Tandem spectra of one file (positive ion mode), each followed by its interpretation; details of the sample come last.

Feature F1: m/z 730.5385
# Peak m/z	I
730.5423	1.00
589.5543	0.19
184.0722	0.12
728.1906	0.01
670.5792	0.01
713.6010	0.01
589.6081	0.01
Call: PC 32:2, C40H76NO8P, [M+H]+; phosphatidylcholine by its class-specific fragments. RT = 527 s.
Assigned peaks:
- 184.0722 C5H15NO4P+
- 589.5543 C39H73O3+
- 730.5423 C40H77NO8P+ precursor

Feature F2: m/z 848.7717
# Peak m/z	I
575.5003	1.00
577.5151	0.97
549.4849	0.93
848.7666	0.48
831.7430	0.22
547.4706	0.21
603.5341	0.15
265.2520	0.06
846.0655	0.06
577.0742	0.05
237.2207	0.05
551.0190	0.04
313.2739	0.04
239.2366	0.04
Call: Level 3: TG 50:2 | C53H98O6 | [M+NH4]+. RT = 617 s.
Assigned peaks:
- 237.2207 C16H29O+
- 265.2520 C18H33O+
- 547.4706 C35H63O4+
- 549.4849 C35H65O4+
- 575.5003 C37H67O4+
- 603.5341 C39H71O4+
- 831.7430 C53H99O6+
- 848.7666 C53H102NO6+ precursor

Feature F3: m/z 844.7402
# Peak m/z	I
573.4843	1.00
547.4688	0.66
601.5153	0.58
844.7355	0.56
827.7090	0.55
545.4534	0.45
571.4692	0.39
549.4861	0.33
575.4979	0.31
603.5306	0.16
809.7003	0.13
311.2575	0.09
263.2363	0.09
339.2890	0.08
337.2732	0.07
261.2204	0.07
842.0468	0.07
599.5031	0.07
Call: triacylglycerol; TG 50:4; C53H94O6; [M+NH4]+. RT = 597 s.
Assigned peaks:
- 261.2204 C18H29O+
- 263.2363 C18H31O+
- 311.2575 C19H35O3+
- 337.2732 C21H37O3+
- 339.2890 C21H39O3+
- 545.4534 C35H61O4+
- 547.4688 C35H63O4+
- 549.4861 C35H65O4+
- 571.4692 C37H63O4+
- 573.4843 C37H65O4+
- 599.5031 C39H67O4+
- 601.5153 C39H69O4+
- 809.7003 C53H93O5+
- 827.7090 C53H95O6+
- 844.7355 C53H98NO6+ precursor

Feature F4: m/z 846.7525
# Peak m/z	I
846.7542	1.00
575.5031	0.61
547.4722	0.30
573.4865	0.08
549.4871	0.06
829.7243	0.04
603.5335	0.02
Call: [M+NH4]+ of TG 50:3, C53H96O6 (rule-based lipid annotation). Only the total of carbons and double bonds is known. RT = 676 s.
Assigned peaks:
- 547.4722 C35H63O4+
- 549.4871 C35H65O4+
- 573.4865 C37H65O4+
- 575.5031 C37H67O4+
- 829.7243 C53H97O6+
- 846.7542 C53H100NO6+ precursor

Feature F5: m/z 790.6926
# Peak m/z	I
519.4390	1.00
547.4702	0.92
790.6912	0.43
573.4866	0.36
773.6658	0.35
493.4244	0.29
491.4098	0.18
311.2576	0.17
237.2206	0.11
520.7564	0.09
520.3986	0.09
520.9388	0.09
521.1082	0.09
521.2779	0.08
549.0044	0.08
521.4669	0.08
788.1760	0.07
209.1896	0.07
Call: triacylglycerol; TG 46:3; C49H88O6; [M+NH4]+. RT = 574 s.
Assigned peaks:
- 209.1896 C14H25O+
- 237.2206 C16H29O+
- 311.2576 C19H35O3+
- 491.4098 C31H55O4+
- 493.4244 C31H57O4+
- 519.4390 C33H59O4+
- 520.3986 C31H54NO5+
- 547.4702 C35H63O4+
- 573.4866 C37H65O4+
- 773.6658 C49H89O6+
- 790.6912 C49H92NO6+ precursor

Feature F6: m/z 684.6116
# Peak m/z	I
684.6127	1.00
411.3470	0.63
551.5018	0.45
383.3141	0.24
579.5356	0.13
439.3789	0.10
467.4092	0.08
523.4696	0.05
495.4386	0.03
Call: [M+NH4]+ of TG 38:0, C41H78O6 (rule-based lipid annotation). RT = 549 s.
Assigned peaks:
- 383.3141 C23H43O4+
- 411.3470 C25H47O4+
- 439.3789 C27H51O4+
- 467.4092 C29H55O4+
- 495.4386 C31H59O4+
- 523.4696 C33H63O4+
- 551.5018 C35H67O4+
- 579.5356 C37H71O4+
- 684.6127 C41H82NO6+ precursor

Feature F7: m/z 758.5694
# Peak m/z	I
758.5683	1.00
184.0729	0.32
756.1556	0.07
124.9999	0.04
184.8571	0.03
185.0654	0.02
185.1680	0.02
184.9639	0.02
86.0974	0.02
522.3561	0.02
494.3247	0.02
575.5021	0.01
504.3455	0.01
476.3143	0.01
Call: [M+H]+ of PC 34:2, C42H80NO8P (rule-based lipid annotation). RT = 382 s.
Assigned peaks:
- 86.0974 C5H12N+
- 124.9999 C2H6O4P+
- 184.0729 C5H15NO4P+
- 494.3247 C24H49NO7P+
- 522.3561 C26H53NO7P+
- 575.5021 C37H67O4+
- 758.5683 C42H81NO8P+ precursor

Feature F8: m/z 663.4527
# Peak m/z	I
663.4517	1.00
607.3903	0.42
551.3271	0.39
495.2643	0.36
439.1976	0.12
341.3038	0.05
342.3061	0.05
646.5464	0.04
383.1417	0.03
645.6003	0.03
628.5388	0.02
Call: Level 3: C42H63O4P | [M+H]+ | Tris(2,4-di-tert-butylphenyl)phosphate or isomer | CC(C)(C)c1ccc(OP(=O)(Oc2ccc(C(C)(C)C)cc2C(C)(C)C)Oc2ccc(C(C)(C)C)cc2C(C)(C)C)c(C(C)(C)C)c1. Compound class: Organic acids and derivatives > Organic phosphoric acids and derivatives. RT = 482 s.
Assigned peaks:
- 383.1417 C22H24O4P+
- 495.2643 C30H40O4P+
- 551.3271 C34H48O4P+
- 607.3903 C38H56O4P+
- 663.4517 C42H64O4P+ precursor

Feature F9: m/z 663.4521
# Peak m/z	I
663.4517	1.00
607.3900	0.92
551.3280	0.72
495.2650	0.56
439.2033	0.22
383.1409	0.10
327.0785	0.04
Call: [M+H]+, C42H63O4P, CC(C)(C)c1ccc(OP(=O)(Oc2ccc(C(C)(C)C)cc2C(C)(C)C)Oc2ccc(C(C)(C)C)cc2C(C)(C)C)c(C(C)(C)C)c1, Tris(2,4-di-tert-butylphenyl)phosphate [level 2]. Compound class: Organic acids and derivatives > Organic phosphoric acids and derivatives. RT = 454 s.
Assigned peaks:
- 383.1409 C22H24O4P+
- 439.2033 C26H32O4P+
- 495.2650 C30H40O4P+
- 551.3280 C34H48O4P+
- 607.3900 C38H56O4P+
- 663.4517 C42H64O4P+ precursor

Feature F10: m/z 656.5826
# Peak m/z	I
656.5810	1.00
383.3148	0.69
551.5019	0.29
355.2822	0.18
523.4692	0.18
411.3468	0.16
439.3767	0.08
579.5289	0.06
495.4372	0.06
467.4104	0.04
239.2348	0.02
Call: [M+NH4]+ of TG 36:0, C39H74O6 (rule-based lipid annotation). RT = 525 s.
Assigned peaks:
- 355.2822 C21H39O4+
- 383.3148 C23H43O4+
- 411.3468 C25H47O4+
- 439.3767 C27H51O4+
- 467.4104 C29H55O4+
- 523.4692 C33H63O4+
- 551.5019 C35H67O4+
- 656.5810 C39H78NO6+ precursor

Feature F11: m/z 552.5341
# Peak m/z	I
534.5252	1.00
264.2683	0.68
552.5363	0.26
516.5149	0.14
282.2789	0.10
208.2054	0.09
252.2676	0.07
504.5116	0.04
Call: [M+H]+ of Cer 18:1;O2/17:0, C35H69NO3 (rule-based lipid annotation). RT = 436 s.
Assigned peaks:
- 208.2054 C14H26N+
- 252.2676 C17H34N+
- 264.2683 C18H34N+
- 282.2789 C18H36NO+
- 516.5149 C35H66NO+
- 534.5252 C35H68NO2+
- 552.5363 C35H70NO3+ precursor

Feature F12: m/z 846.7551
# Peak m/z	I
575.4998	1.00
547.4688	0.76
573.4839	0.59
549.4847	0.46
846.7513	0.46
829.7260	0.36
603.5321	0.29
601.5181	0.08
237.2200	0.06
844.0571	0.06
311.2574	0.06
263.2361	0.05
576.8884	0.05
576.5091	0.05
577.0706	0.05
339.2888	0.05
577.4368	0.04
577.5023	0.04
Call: Level 3: TG 50:3 | C53H96O6 | [M+NH4]+. RT = 609 s.
Assigned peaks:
- 237.2200 C16H29O+
- 263.2361 C18H31O+
- 311.2574 C19H35O3+
- 339.2888 C21H39O3+
- 547.4688 C35H63O4+
- 549.4847 C35H65O4+
- 575.4998 C37H67O4+
- 601.5181 C39H69O4+
- 603.5321 C39H71O4+
- 829.7260 C53H97O6+
- 846.7513 C53H100NO6+ precursor

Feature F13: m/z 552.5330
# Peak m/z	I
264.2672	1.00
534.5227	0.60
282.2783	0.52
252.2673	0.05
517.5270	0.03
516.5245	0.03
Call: [M+H]+ of Cer 18:1;O2/17:0, C35H69NO3 (rule-based lipid annotation). RT = 471 s.
Assigned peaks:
- 252.2673 C17H34N+
- 264.2672 C18H34N+
- 282.2783 C18H36NO+
- 534.5227 C35H68NO2+

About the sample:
Method: QTOF positive mode
Run type: pooled QC
Project: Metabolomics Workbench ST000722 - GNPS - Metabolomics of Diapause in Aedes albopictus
